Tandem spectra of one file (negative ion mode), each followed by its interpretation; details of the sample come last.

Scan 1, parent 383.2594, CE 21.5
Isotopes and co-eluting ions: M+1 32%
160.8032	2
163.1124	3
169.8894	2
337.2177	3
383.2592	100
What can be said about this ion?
The ion is C25H35O3-. It comes off at 666 s.
Chance of each structure for C25H36O3 [M-H]-: CCOC(c1cc(C)cc(C(C)(C)C)c1O)c1cc(C)cc(C(C)(C)C)c1O, p=12%; none of these, p=88%

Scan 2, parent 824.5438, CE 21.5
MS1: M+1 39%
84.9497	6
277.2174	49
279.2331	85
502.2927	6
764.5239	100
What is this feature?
[M+HCOO]- of PC 18:2_18:3, C44H78NO8P (rule-based lipid annotation). It comes off at 669 s.

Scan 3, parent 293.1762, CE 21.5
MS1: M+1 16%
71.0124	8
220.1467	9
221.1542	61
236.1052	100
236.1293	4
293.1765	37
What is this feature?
The ion is C17H25O4-. It comes off at 674 s.

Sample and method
Organism or sample type: Solanum lycopersicum
MS platform: Thermo Q Exactive Plus Orbitrap
Preparation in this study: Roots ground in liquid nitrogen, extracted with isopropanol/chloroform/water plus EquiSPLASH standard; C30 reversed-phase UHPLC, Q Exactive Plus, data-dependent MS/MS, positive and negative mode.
Strain: Moneymaker
Method: C30 reversed phase, negative mode
Material: roots
Extract: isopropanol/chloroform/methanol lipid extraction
Treatment: control (no waterlogging)
Study: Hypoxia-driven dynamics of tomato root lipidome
